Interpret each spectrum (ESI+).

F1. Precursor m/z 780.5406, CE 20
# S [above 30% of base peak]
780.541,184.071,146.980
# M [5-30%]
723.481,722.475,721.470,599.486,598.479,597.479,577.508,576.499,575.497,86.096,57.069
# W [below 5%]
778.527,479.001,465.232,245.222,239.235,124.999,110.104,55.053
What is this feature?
The ion is C42H80NNaO8P+. Likely class: Glycerophospholipids. Confidence 0.98. RT 17.1 min.
Assigned peaks: m/z 55.053 C4H7+; m/z 57.069 C4H9+; m/z 86.096 C5H12N+; m/z 146.980 C2H5NaO4P+; m/z 239.235 C16H31O+; m/z 465.232 C23H39NaO6P+; m/z 721.470 C39H71NaO8P+ (C3H9N lost); m/z 722.475 C38H70NNaO8P+ (C4H10 lost); m/z 723.481 C39H73NaO8P+ (C3H7N lost); m/z 780.541 C42H80NNaO8P+ precursor

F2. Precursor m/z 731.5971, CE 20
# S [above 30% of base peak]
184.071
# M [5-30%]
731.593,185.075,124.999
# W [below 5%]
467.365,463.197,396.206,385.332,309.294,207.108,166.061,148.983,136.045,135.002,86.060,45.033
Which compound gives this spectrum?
[M+H]+ of SM 36:1;O2, C41H83N2O6P (rule-based lipid annotation). Only the total of carbons and double bonds is known. RT 17.1 min.
Assigned peaks: m/z 184.071 C5H15NO4P+

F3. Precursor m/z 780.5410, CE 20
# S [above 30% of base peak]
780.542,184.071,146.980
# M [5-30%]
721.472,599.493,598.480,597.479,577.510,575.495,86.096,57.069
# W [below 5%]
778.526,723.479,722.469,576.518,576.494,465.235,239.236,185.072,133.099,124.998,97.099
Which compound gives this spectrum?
The ion is C42H80NNaO8P+. Likely class: Glycerophospholipids. Confidence 0.97. RT 17.1 min.
Assigned peaks: m/z 57.069 C4H9+; m/z 86.096 C5H12N+; m/z 97.099 C7H13+; m/z 146.980 C2H5NaO4P+; m/z 239.236 C16H31O+; m/z 465.235 C23H39NaO6P+; m/z 721.472 C39H71NaO8P+ (C3H9N lost); m/z 722.469 C38H70NNaO8P+ (C4H10 lost); m/z 780.542 C42H80NNaO8P+ precursor

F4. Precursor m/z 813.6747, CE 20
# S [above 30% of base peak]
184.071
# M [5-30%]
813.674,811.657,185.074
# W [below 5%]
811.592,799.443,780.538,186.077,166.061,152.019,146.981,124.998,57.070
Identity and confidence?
Fragments are those of a sphingomyelin. Mass fits SM 42:2;O2, C47H93N2O6P, as [M+H]+. RT 17.1 min.
Assigned peaks: m/z 184.071 C5H15NO4P+; m/z 813.674 C47H94N2O6P+ precursor

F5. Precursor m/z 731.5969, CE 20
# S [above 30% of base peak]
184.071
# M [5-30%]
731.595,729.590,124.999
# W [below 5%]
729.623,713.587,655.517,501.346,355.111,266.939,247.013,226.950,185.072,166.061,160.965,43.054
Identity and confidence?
The ion is C41H84N2O6P+. Likely class: Sphingolipids. Confidence 1.00. RT 17.1 min.
Assigned peaks: m/z 184.071 C5H15NO4P+; m/z 731.595 C41H84N2O6P+ precursor

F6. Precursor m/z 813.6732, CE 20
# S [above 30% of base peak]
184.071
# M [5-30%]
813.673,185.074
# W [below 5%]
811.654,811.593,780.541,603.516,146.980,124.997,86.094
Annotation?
[M+H]+ of SM 42:2;O2, C47H93N2O6P. Confidence 0.91. RT 17.1 min.
Assigned peaks: m/z 124.997 C4HN2O3+; m/z 184.071 C5H15NO4P+; m/z 813.673 C47H94N2O6P+ precursor

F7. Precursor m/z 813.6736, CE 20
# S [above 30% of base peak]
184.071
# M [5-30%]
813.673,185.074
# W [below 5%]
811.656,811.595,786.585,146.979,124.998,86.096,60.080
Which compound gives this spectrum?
[M+H]+ of SM 42:2;O2, C47H93N2O6P. Confidence 0.91. RT 17.1 min.
Assigned peaks: m/z 184.071 C5H15NO4P+; m/z 813.673 C47H94N2O6P+ precursor

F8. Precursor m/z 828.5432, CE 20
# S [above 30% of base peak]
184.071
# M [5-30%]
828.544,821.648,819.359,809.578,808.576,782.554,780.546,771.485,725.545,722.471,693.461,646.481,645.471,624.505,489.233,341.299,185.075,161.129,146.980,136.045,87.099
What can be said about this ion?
The ion is C46H80NNaO8P+. Another ion of the same compound would help confirm this. Confidence 0.90. RT 17.2 min.
Assigned peaks: m/z 146.980 C2H5NaO4P+; m/z 771.485 C43H73NaO8P+ (C3H7N lost); m/z 828.544 C46H80NNaO8P+ precursor

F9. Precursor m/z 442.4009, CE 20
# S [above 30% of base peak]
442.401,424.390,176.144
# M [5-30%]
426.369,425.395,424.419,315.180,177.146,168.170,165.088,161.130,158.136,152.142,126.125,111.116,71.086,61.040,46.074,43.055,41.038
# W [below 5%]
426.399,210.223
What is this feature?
Formula only (level 4): ion C30H52NO+; adduct uncertain. RT 17.3 min.
Assigned peaks: m/z 41.038 C3H5+; m/z 43.055 C3H7+; m/z 71.086 C5H11+; m/z 111.116 C8H15+; m/z 126.125 C8H16N+; m/z 152.142 C10H18N+; m/z 161.130 C12H17+; m/z 176.144 C12H18N+; m/z 210.223 C14H28N+; m/z 424.390 C30H50N+ (H2O lost); m/z 426.369 C29H48NO+ (CH4 lost); m/z 442.401 C30H52NO+ precursor

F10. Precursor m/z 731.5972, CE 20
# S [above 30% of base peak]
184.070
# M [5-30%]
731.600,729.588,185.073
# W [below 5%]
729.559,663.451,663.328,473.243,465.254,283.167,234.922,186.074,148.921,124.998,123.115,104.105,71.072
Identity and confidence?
[M+H]+ of SM 36:1;O2, C41H83N2O6P (rule-based lipid annotation). RT 17.3 min.
Assigned peaks: m/z 184.070 C5H15NO4P+; m/z 731.600 C41H84N2O6P+ precursor

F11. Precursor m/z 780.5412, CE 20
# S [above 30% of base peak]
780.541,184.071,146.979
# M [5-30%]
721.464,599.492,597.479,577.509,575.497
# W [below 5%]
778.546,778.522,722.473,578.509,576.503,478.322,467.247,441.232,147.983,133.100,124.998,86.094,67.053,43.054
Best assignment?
The ion is C42H80NNaO8P+. Likely class: Glycerophospholipids. Confidence 0.97. RT 17.3 min.
Assigned peaks: m/z 43.054 C3H7+; m/z 133.100 C10H13+; m/z 467.247 C23H41NaO6P+; m/z 722.473 C38H70NNaO8P+ (C4H10 lost); m/z 780.541 C42H80NNaO8P+ precursor

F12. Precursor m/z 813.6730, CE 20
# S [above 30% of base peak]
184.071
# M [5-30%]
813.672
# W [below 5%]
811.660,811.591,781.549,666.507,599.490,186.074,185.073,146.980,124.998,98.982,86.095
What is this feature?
[M+H]+ of SM 42:2;O2, C47H93N2O6P. Confidence 0.91. RT 17.3 min.
Assigned peaks: m/z 184.071 C5H15NO4P+; m/z 813.672 C47H94N2O6P+ precursor

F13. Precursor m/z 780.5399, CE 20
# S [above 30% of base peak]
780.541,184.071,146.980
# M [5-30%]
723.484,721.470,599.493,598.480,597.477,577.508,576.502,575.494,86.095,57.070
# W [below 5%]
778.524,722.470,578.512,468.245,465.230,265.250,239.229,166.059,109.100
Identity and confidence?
The ion is C42H80NNaO8P+. Likely class: Glycerophospholipids. Confidence 0.97. RT 17.5 min.
Assigned peaks: m/z 57.070 C4H9+; m/z 86.095 C5H12N+; m/z 146.980 C2H5NaO4P+; m/z 468.245 C22H40NNaO6P+; m/z 721.470 C39H71NaO8P+ (C3H9N lost); m/z 722.470 C38H70NNaO8P+ (C4H10 lost); m/z 723.484 C39H73NaO8P+ (C3H7N lost); m/z 780.541 C42H80NNaO8P+ precursor

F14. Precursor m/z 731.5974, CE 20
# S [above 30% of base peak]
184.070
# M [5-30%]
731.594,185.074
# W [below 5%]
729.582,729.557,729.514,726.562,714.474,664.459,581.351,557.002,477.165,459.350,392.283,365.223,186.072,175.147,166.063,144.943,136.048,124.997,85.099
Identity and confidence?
Fragments are those of a sphingomyelin. Mass fits SM 36:1;O2, C41H83N2O6P, as [M+H]+. Sum composition; the individual chains are not resolved. RT 17.5 min.

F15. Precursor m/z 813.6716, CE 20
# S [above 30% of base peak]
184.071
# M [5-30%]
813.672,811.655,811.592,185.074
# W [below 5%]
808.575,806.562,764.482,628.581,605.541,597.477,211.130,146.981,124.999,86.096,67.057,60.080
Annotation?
[M+H]+ of SM 42:2;O2, C47H93N2O6P. Confidence 0.90. RT 17.6 min.
Assigned peaks: m/z 184.071 C5H15NO4P+; m/z 813.672 C47H94N2O6P+ precursor

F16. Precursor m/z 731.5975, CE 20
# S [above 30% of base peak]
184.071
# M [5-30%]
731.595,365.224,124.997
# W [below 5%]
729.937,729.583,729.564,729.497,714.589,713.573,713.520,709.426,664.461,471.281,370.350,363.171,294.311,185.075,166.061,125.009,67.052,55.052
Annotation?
sphingomyelin; SM 36:1;O2; C41H83N2O6P; [M+H]+. Sum composition; the individual chains are not resolved. RT 17.7 min.
Assigned peaks: m/z 124.997 C4HN2O3+; m/z 166.061 C5H13NO3P+; m/z 184.071 C5H15NO4P+; m/z 731.595 C41H84N2O6P+ precursor

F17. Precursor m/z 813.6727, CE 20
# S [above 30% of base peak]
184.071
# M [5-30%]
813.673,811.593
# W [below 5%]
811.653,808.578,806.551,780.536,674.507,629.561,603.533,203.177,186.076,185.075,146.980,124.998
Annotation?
[M+H]+ of SM 42:2;O2, C47H93N2O6P. Confidence 0.90. RT 17.8 min.
Assigned peaks: m/z 184.071 C5H15NO4P+; m/z 813.673 C47H94N2O6P+ precursor

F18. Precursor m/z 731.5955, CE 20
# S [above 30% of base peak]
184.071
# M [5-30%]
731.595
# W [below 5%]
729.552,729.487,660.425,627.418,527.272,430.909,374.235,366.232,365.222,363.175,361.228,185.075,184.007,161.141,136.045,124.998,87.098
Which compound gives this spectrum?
The ion is C41H84N2O6P+. Confidence 1.00. RT 17.8 min.
Assigned peaks: m/z 184.071 C5H15NO4P+; m/z 731.595 C41H84N2O6P+ precursor

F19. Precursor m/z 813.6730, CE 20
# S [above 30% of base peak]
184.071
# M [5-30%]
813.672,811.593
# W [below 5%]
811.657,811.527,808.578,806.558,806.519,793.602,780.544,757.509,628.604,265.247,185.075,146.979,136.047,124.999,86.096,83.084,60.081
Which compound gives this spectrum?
[M+H]+ of SM 42:2;O2, C47H93N2O6P. Confidence 0.90. RT 17.8 min.
Assigned peaks: m/z 184.071 C5H15NO4P+; m/z 813.672 C47H94N2O6P+ precursor

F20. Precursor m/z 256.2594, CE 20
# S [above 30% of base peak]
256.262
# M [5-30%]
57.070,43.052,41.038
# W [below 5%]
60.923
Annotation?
The ion is C16H34NO+. Confidence 1.00. RT 17.9 min.
Assigned peaks: m/z 41.038 C3H5+; m/z 43.052 C3H7+; m/z 57.070 C4H9+; m/z 256.262 C16H34NO+ precursor

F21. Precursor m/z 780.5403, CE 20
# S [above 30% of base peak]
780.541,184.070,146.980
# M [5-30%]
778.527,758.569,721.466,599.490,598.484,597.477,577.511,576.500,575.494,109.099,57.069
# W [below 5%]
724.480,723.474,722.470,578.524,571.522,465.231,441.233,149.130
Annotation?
The ion is C42H80NNaO8P+. Likely class: Glycerophospholipids. Confidence 0.97. RT 17.9 min.
Assigned peaks: m/z 57.069 C4H9+; m/z 146.980 C2H5NaO4P+; m/z 721.466 C39H71NaO8P+ (C3H9N lost); m/z 724.480 C38H72NNaO8P+ (C4H8 lost); m/z 780.541 C42H80NNaO8P+ precursor

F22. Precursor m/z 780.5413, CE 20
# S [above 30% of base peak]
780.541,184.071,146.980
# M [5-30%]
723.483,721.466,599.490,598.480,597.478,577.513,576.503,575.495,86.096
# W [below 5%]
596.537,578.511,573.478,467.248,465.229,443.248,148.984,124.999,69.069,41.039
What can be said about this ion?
The ion is C42H80NNaO8P+. Likely class: Glycerophospholipids. Confidence 0.97. RT 18.0 min.
Assigned peaks: m/z 41.039 C3H5+; m/z 69.069 C5H9+; m/z 86.096 C5H12N+; m/z 146.980 C2H5NaO4P+; m/z 443.248 C21H41NaO6P+; m/z 467.248 C23H41NaO6P+; m/z 721.466 C39H71NaO8P+ (C3H9N lost); m/z 723.483 C39H73NaO8P+ (C3H7N lost); m/z 780.541 C42H80NNaO8P+ precursor

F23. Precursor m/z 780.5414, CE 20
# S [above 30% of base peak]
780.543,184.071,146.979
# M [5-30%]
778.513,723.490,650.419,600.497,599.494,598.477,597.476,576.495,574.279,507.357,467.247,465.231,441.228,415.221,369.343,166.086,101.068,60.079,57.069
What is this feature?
The ion is C42H80NNaO8P+. Another ion of the same compound would help confirm this. Confidence 0.95. RT 18.2 min.
Assigned peaks: m/z 57.069 C4H9+; m/z 60.079 C3H10N+; m/z 166.086 C9H12NO2+; m/z 467.247 C23H41NaO6P+; m/z 650.419 C34H62NNaO7P+; m/z 723.490 C39H73NaO8P+ (C3H7N lost); m/z 780.543 C42H80NNaO8P+ precursor

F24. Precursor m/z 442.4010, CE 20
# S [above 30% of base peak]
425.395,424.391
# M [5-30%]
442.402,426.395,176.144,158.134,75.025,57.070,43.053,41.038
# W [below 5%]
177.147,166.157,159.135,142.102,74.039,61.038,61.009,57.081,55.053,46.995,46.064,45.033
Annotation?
The ion is best explained as C30H52NO+. RT 18.3 min.
Assigned peaks: m/z 41.038 C3H5+; m/z 43.053 C3H7+; m/z 45.033 C2H5O+; m/z 57.070 C4H9+; m/z 176.144 C12H18N+; m/z 424.391 C30H50N+ (H2O lost); m/z 442.402 C30H52NO+ precursor

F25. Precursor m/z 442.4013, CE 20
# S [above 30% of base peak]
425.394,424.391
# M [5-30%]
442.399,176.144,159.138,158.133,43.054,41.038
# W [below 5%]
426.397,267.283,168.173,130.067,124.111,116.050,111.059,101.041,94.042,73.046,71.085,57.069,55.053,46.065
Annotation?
Formula only (level 4): ion C30H52NO+; adduct uncertain. RT 18.5 min.
Assigned peaks: m/z 41.038 C3H5+; m/z 43.054 C3H7+; m/z 46.065 C2H8N+; m/z 176.144 C12H18N+; m/z 424.391 C30H50N+ (H2O lost); m/z 442.399 C30H52NO+ precursor

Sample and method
Organism: Homo sapiens
MS platform: Bruker TIMS tof MS
Sample metadata: extract: FASP filtrate; material: urine; sample source: Urine; factor: Metabolite peak Area; chromatography: Reversed phase; Bruker Intensity Solo 1.8 C18-2 (2.1 × 100 mm 1.8 μm 90 Å)
Title: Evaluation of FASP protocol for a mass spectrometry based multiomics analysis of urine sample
